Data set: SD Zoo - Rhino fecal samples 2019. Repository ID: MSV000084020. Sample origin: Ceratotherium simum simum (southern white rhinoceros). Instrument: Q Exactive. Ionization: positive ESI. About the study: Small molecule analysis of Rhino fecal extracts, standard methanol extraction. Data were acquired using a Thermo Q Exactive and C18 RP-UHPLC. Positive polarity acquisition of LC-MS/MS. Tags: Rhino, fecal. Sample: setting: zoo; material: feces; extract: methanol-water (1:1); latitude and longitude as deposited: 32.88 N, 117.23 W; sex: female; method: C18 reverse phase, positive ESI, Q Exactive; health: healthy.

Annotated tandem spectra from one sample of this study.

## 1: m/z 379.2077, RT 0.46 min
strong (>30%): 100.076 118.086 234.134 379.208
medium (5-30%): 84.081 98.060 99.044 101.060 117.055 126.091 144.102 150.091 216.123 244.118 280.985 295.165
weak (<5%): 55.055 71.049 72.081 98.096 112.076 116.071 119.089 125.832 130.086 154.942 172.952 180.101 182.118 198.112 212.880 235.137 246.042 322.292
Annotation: C16H31N2O8+; most likely C16H30N2O8 as [M+H]+. No structure assigned. (p = 0.95).
Annotated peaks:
m/z 55.055 C4H7+
m/z 71.049 C4H7O+
m/z 72.081 C4H10N+
m/z 84.081 C5H10N+
m/z 98.060 C5H8NO+
m/z 98.096 C6H12N+
m/z 99.044 C5H7O2+
m/z 100.076 C5H10NO+
m/z 101.060 C5H9O2+
m/z 112.076 C6H10NO+
m/z 116.071 C5H10NO2+
m/z 117.055 C5H9O3+
m/z 118.086 C5H12NO2+
m/z 126.091 C7H12NO+
m/z 130.086 C6H12NO2+
m/z 144.102 C7H14NO2+
m/z 150.091 C9H12NO+
m/z 180.101 C10H14NO2+ (loss of C6H17NO6)
m/z 182.118 C10H16NO2+ (loss of C6H15NO6)
m/z 198.112 C10H16NO3+ (loss of C6H15NO5)
m/z 216.123 C10H18NO4+ (loss of C6H13NO4)
m/z 234.134 C10H20NO5+ (loss of C6H11NO3)
m/z 244.118 C11H18NO5+ (loss of C5H13NO3)
m/z 295.165 C15H23N2O4+ (loss of CH8O4)
m/z 379.208 C16H31N2O8+ (precursor)
Chance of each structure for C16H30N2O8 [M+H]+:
CC(C)C(NC(=O)C(NCC(=O)C(O)C(O)C(O)CO)C(C)C)C(=O)O (in silico), p=14%
not listed, p=86%

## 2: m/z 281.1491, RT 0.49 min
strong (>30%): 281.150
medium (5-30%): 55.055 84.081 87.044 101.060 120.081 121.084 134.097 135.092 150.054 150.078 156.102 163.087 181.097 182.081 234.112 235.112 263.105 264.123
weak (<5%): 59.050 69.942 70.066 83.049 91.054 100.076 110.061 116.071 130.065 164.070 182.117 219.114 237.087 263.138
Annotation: Tentative composition C14H21N2O4+. Another ion of the same compound would help confirm this. (p = 0.77).
Annotated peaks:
m/z 55.055 C4H7+
m/z 59.050 C3H7O+
m/z 70.066 C4H8N+
m/z 83.049 C5H7O+ (loss of C9H14N2O3)
m/z 84.081 C5H10N+ (loss of C9H11NO4)
m/z 87.044 C4H7O2+ (loss of C10H14N2O2)
m/z 91.054 C7H7+ (loss of C7H14N2O4)
m/z 100.076 C5H10NO+ (loss of C9H11NO3)
m/z 101.060 C5H9O2+ (loss of C9H12N2O2)
m/z 110.061 C6H8NO+ (loss of C8H13NO3)
m/z 116.071 C5H10NO2+ (loss of C9H11NO2)
m/z 120.081 C8H10N+ (loss of C6H11NO4)
m/z 130.065 C9H8N+ (loss of C5H13NO4)
m/z 134.097 C9H12N+ (loss of C5H9NO4)
m/z 135.092 C8H11N2+ (loss of C6H10O4)
m/z 150.054 C8H8NO2+ (loss of C6H13NO2)
m/z 156.102 C8H14NO2+ (loss of C6H7NO2)
m/z 163.087 C9H11N2O+ (loss of C5H10O3)
m/z 164.070 C9H10NO2+ (loss of C5H11NO2)
m/z 181.097 C9H13N2O2+ (loss of C5H8O2)
m/z 182.081 C9H12NO3+ (loss of C5H9NO)
m/z 182.117 C10H16NO2+ (loss of C4H5NO2)
m/z 234.112 C13H16NO3+ (loss of CH5NO)
m/z 237.087 C11H13N2O4+ (loss of C3H8)
m/z 263.138 C14H19N2O3+ (loss of H2O)
m/z 264.123 C14H18NO4+ (loss of NH3)
m/z 281.150 C14H21N2O4+ (precursor)

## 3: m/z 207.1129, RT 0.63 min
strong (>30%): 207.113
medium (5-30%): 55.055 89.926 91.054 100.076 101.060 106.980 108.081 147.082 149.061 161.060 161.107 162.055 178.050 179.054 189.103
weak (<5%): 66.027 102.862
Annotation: Composition C11H15N2O2+; not identified further. (p = 0.96).
Annotated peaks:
m/z 55.055 C4H7+ (loss of C7H8N2O2)
m/z 91.054 C7H7+ (loss of C4H8N2O2)
m/z 100.076 C5H10NO+ (loss of C6H5NO)
m/z 101.060 C5H9O2+ (loss of C6H6N2)
m/z 108.081 C7H10N+ (loss of C4H5NO2)
m/z 149.061 C9H9O2+ (loss of C2H6N2)
m/z 161.060 C10H9O2+ (loss of CH6N2)
m/z 161.107 C10H13N2+ (loss of CH2O2)
m/z 162.055 C9H8NO2+ (loss of C2H7N)
m/z 189.103 C11H13N2O+ (loss of H2O)
m/z 207.113 C11H15N2O2+ (precursor)

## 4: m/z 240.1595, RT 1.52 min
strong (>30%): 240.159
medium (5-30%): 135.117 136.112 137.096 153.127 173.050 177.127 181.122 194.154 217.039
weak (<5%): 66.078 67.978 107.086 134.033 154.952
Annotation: Composition C13H22NO3+; not identified further. (p = 1.00).
Annotated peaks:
m/z 107.086 C8H11+ (loss of C5H11NO3)
m/z 135.117 C10H15+ (loss of C3H7NO3)
m/z 136.112 C9H14N+ (loss of C4H8O3)
m/z 137.096 C9H13O+ (loss of C4H9NO2)
m/z 153.127 C10H17O+ (loss of C3H5NO2)
m/z 177.127 C12H17O+ (loss of CH5NO2)
m/z 181.122 C11H17O2+ (loss of C2H5NO)
m/z 194.154 C12H20NO+ (loss of CH2O2)
m/z 240.159 C13H22NO3+ (precursor)

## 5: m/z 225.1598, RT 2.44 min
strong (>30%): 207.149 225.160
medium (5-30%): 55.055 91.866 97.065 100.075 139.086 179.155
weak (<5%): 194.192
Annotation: Composition C12H21N2O2+; not identified further. (p = 0.97).
Annotated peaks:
m/z 55.055 C4H7+ (loss of C8H14N2O2)
m/z 97.065 C6H9O+ (loss of C6H12N2O)
m/z 100.075 C5H10NO+ (loss of C7H11NO)
m/z 139.086 C7H11N2O+ (loss of C5H10O)
m/z 179.155 C11H19N2+ (loss of CH2O2)
m/z 207.149 C12H19N2O+ (loss of H2O)
m/z 225.160 C12H21N2O2+ (precursor)
Chance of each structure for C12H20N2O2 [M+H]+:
N-(2-oxoazepan-3-yl)cyclopentanecarboxamide, O=C(NC1CCCCNC1=O)C1CCCC1, p=7%
N-(2-oxopiperidin-3-yl)cyclohexanecarboxamide, O=C(NC1CCCNC1=O)C1CCCCC1, p=4%
CCCC=CC(=O)NC1CCCCNC1=O (in silico), p=4%
not listed, p=85%

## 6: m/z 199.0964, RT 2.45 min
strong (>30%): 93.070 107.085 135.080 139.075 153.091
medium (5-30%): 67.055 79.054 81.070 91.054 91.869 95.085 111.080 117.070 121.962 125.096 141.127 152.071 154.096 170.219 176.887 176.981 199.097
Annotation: C10H15O4+; most likely C10H14O4 as [M+H]+. No structure assigned. (p = 0.79).
Annotated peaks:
m/z 67.055 C5H7+ (loss of C5H8O4)
m/z 79.054 C6H7+ (loss of C4H8O4)
m/z 81.070 C6H9+ (loss of C4H6O4)
m/z 91.054 C7H7+ (loss of C3H8O4)
m/z 93.070 C7H9+ (loss of C3H6O4)
m/z 95.085 C7H11+ (loss of C3H4O4)
m/z 107.085 C8H11+ (loss of C2H4O4)
m/z 111.080 C7H11O+ (loss of C3H4O3)
m/z 117.070 C9H9+ (loss of CH6O4)
m/z 125.096 C8H13O+ (loss of C2H2O3)
m/z 135.080 C9H11O+ (loss of CH2O2 + H2O)
m/z 139.075 C8H11O2+ (loss of C2H4O2)
m/z 153.091 C9H13O2+ (loss of CH2O2)
m/z 199.097 C10H15O4+ (precursor)

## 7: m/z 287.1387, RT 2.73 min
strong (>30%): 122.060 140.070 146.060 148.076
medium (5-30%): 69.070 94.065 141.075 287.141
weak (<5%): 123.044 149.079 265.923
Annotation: Composition C16H19N2O3+; not identified further. (p = 0.99).
Annotated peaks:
m/z 69.070 C5H9+
m/z 94.065 C6H8N+ (loss of C10H11NO3)
m/z 122.060 C7H8NO+ (loss of C9H11NO2)
m/z 140.070 C7H10NO2+ (loss of C9H9NO)
m/z 146.060 C9H8NO+ (loss of C7H11NO2)
m/z 148.076 C9H10NO+ (loss of C7H9NO2)
m/z 287.141 C16H19N2O3+ (precursor)

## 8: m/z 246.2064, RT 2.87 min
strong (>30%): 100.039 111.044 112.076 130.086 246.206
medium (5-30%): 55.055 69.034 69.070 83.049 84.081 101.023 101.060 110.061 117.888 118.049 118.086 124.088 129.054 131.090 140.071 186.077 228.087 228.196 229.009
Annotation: Tentative composition C13H28NO3+. (p = 0.85).
Annotated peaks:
m/z 55.055 C4H7+ (loss of C9H21NO3)
m/z 69.034 C4H5O+ (loss of C9H23NO2)
m/z 69.070 C5H9+ (loss of C8H19NO3)
m/z 83.049 C5H7O+ (loss of C8H21NO2)
m/z 84.081 C5H10N+ (loss of C8H18O3)
m/z 100.039 C4H6NO2+ (loss of C9H22O)
m/z 101.023 C4H5O3+ (loss of C9H23N)
m/z 101.060 C5H9O2+ (loss of C8H19NO)
m/z 110.061 C6H8NO+ (loss of C7H20O2)
m/z 111.044 C6H7O2+ (loss of C7H21NO)
m/z 112.076 C6H10NO+ (loss of C7H18O2)
m/z 118.049 C4H8NO3+ (loss of C9H20)
m/z 118.086 C5H12NO2+ (loss of C8H16O)
m/z 129.054 C6H9O3+ (loss of C7H19N)
m/z 130.086 C6H12NO2+ (loss of C7H16O)
m/z 228.196 C13H26NO2+ (loss of H2O)
m/z 246.206 C13H28NO3+ (precursor)

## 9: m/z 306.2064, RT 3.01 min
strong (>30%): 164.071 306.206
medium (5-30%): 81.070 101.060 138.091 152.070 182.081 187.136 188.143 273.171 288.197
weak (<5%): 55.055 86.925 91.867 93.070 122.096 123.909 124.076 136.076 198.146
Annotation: C18H28NO3+; most likely C18H27NO3 as [M+H]+. No structure assigned. (p = 0.81).
Annotated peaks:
m/z 55.055 C4H7+
m/z 81.070 C6H9+
m/z 93.070 C7H9+
m/z 101.060 C5H9O2+
m/z 122.096 C8H12N+ (loss of C10H16O3)
m/z 124.076 C7H10NO+ (loss of C11H18O2)
m/z 136.076 C8H10NO+ (loss of C10H18O2)
m/z 138.091 C8H12NO+ (loss of C10H16O2)
m/z 152.070 C8H10NO2+ (loss of C10H18O)
m/z 164.071 C9H10NO2+ (loss of C9H18O)
m/z 182.081 C9H12NO3+ (loss of C9H16)
m/z 187.136 C13H17N+•
m/z 188.143 C13H18N+ (loss of C5H10O3)
m/z 288.197 C18H26NO2+ (loss of H2O)
m/z 306.206 C18H28NO3+ (precursor)

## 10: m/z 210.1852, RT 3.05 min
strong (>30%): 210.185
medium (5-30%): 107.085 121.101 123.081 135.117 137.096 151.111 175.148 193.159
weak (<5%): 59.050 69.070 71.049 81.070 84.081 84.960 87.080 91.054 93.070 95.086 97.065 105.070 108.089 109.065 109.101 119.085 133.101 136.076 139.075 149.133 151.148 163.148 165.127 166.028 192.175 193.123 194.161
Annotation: C13H24NO+; most likely C13H23NO as [M+H]+. No structure assigned. (p = 0.70).
Annotated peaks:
m/z 59.050 C3H7O+ (loss of C10H17N)
m/z 69.070 C5H9+ (loss of C8H15NO)
m/z 71.049 C4H7O+ (loss of C9H17N)
m/z 81.070 C6H9+ (loss of C7H15NO)
m/z 84.081 C5H10N+ (loss of C8H14O)
m/z 87.080 C5H11O+ (loss of C8H13N)
m/z 91.054 C7H7+ (loss of C6H17NO)
m/z 93.070 C7H9+ (loss of C6H15NO)
m/z 95.086 C7H11+ (loss of C6H13NO)
m/z 97.065 C6H9O+ (loss of C7H15N)
m/z 105.070 C8H9+ (loss of C5H15NO)
m/z 107.085 C8H11+ (loss of C5H13NO)
m/z 109.065 C7H9O+ (loss of C6H15N)
m/z 109.101 C8H13+ (loss of C5H11NO)
m/z 121.101 C9H13+ (loss of C4H11NO)
m/z 123.081 C8H11O+ (loss of C5H13N)
m/z 133.101 C10H13+ (loss of C3H11NO)
m/z 135.117 C10H15+ (loss of C3H9NO)
m/z 137.096 C9H13O+ (loss of C4H11N)
m/z 149.133 C11H17+ (loss of C2H7NO)
m/z 151.111 C10H15O+ (loss of C3H9N)
m/z 151.148 C11H19+ (loss of C2H5NO)
m/z 163.148 C12H19+ (loss of CH5NO)
m/z 165.127 C11H17O+ (loss of C2H7N)
m/z 175.148 C13H19+ (loss of H2O + NH3)
m/z 192.175 C13H22N+ (loss of H2O)
m/z 193.159 C13H21O+ (loss of NH3)
m/z 210.185 C13H24NO+ (precursor)

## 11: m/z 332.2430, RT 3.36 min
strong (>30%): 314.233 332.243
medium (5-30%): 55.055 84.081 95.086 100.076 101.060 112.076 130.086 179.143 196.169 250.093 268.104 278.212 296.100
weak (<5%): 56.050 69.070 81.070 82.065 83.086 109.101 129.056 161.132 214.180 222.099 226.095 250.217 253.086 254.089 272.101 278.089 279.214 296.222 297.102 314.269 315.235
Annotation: C17H34NO5+; most likely C17H33NO5 as [M+H]+. No structure assigned. (p = 0.97).
Annotated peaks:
m/z 55.055 C4H7+
m/z 56.050 C3H6N+
m/z 69.070 C5H9+
m/z 81.070 C6H9+
m/z 83.086 C6H11+
m/z 84.081 C5H10N+
m/z 95.086 C7H11+
m/z 100.076 C5H10NO+
m/z 101.060 C5H9O2+
m/z 109.101 C8H13+
m/z 112.076 C6H10NO+
m/z 130.086 C6H12NO2+
m/z 161.132 C12H17+ (loss of C5H17NO5)
m/z 179.143 C12H19O+ (loss of C5H15NO4)
m/z 196.169 C12H22NO+ (loss of C5H12O4)
m/z 214.180 C12H24NO2+ (loss of C5H10O3)
m/z 250.217 C16H28NO+ (loss of CH6O4)
m/z 278.212 C17H28NO2+ (loss of 3 H2O)
m/z 296.222 C17H30NO3+ (loss of 2 H2O)
m/z 314.233 C17H32NO4+ (loss of H2O)
m/z 332.243 C17H34NO5+ (precursor)
Chance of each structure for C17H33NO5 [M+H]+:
O=C(O)CCCCCCCCCC(O)CNCCCCC(=O)O (in silico), p=11%
not listed, p=89%

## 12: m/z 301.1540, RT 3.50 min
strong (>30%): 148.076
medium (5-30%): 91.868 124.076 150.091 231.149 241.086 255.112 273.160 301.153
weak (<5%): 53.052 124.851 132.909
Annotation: Composition C17H21N2O3+; not identified further. (p = 1.00).
Annotated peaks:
m/z 124.076 C7H10NO+ (loss of C10H11NO2)
m/z 148.076 C9H10NO+ (loss of C8H11NO2)
m/z 150.091 C9H12NO+ (loss of C8H9NO2)
m/z 231.149 C14H19N2O+ (loss of C3H2O2)
m/z 241.086 C15H13O3+ (loss of C2H8N2)
m/z 255.112 C15H15N2O2+ (loss of C2H6O)
m/z 273.160 C16H21N2O2+ (loss of CO)
m/z 301.153 C17H21N2O3+ (precursor)

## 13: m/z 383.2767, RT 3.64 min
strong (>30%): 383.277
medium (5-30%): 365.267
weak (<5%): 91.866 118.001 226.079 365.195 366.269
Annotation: C20H40NaO5+; most likely C20H40O5 as [M+Na]+. No structure assigned. (p = 0.96).
Annotated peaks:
m/z 365.267 C20H38NaO4+ (loss of H2O)
m/z 383.277 C20H40NaO5+ (precursor)

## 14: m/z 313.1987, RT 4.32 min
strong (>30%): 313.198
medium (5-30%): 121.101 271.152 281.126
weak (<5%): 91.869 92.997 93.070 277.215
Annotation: C15H30NaO5+; most likely C15H30O5 as [M+Na]+. No structure assigned. Another ion of the same compound would help confirm this. (p = 0.91).
Annotated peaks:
m/z 93.070 C7H9+
m/z 121.101 C9H13+ (loss of C6H17NaO5)
m/z 271.152 C12H24NaO5+ (loss of C3H6)
m/z 313.198 C15H30NaO5+ (precursor)

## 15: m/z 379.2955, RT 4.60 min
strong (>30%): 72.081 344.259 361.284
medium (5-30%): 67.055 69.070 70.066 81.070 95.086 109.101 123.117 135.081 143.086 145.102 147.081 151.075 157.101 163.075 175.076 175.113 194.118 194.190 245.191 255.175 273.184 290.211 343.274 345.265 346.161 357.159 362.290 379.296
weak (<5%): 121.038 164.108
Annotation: C22H39N2O3+; most likely C22H38N2O3 as [M+H]+. No structure assigned. (p = 0.89).
Annotated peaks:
m/z 67.055 C5H7+
m/z 69.070 C5H9+
m/z 70.066 C4H8N+
m/z 72.081 C4H10N+
m/z 81.070 C6H9+
m/z 95.086 C7H11+
m/z 109.101 C8H13+
m/z 123.117 C9H15+
m/z 135.081 C9H11O+
m/z 143.086 C11H11+
m/z 147.081 C10H11O+
m/z 151.075 C9H11O2+
m/z 157.101 C12H13+
m/z 163.075 C10H11O2+
m/z 164.108 C10H14NO+
m/z 175.076 C11H11O2+
m/z 194.118 C11H16NO2+ (loss of C11H23NO)
m/z 194.190 C13H24N+ (loss of C9H15NO3)
m/z 245.191 C17H25O+ (loss of C5H14N2O2)
m/z 290.211 C18H28NO2+ (loss of C4H11NO)
m/z 343.274 C22H35N2O+ (loss of 2 H2O)
m/z 344.259 C22H34NO2+ (loss of H2O + NH3)
m/z 361.284 C22H37N2O2+ (loss of H2O)
m/z 379.296 C22H39N2O3+ (precursor)

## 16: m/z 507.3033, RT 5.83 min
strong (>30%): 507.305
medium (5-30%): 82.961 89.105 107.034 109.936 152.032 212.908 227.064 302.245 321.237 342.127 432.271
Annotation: C25H44N2NaO7+; most likely C25H44N2O7 as [M+Na]+. No structure assigned. (p = 0.91).
Annotated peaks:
m/z 107.034 C3H7O4+
m/z 152.032 C5H7NNaO3+
m/z 227.064 C7H12N2NaO5+
m/z 302.245 C18H33NNaO+
m/z 432.271 C23H39NNaO5+ (loss of C2H5NO2)
m/z 507.305 C25H44N2NaO7+ (precursor)
Chance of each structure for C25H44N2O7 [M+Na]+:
O=CCCCCCCCCCCCCCCCCC(=O)NC(CCC(=O)NCC(=O)O)C(=O)O, p=43%
not listed, p=57%

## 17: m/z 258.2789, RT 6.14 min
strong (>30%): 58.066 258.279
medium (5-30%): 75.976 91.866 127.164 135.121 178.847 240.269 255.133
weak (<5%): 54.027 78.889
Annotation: Composition C16H36NO+; not identified further. (p = 0.98).
Annotated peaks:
m/z 58.066 C3H8N+
m/z 240.269 C16H34N+ (loss of H2O)
m/z 258.279 C16H36NO+ (precursor)
Chance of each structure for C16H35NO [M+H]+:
14-(dimethylamino)tetradecan-2-ol, CC(O)CCCCCCCCCCCCN(C)C, p=17%
1-(dimethylamino)tetradecan-3-ol, CCCCCCCCCCCC(O)CCN(C)C, p=11%
not listed, p=72%

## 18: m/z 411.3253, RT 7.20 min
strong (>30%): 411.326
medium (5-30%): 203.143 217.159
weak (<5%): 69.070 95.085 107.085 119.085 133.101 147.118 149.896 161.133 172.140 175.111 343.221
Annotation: Composition C28H43O2+; not identified further. (p = 1.00).
Annotated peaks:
m/z 69.070 C5H9+
m/z 95.085 C7H11+
m/z 107.085 C8H11+
m/z 119.085 C9H11+
m/z 133.101 C10H13+
m/z 147.118 C11H15+
m/z 161.133 C12H17+
m/z 175.111 C12H15O+
m/z 203.143 C14H19O+
m/z 217.159 C15H21O+ (loss of C13H22O)
m/z 411.326 C28H43O2+ (precursor)
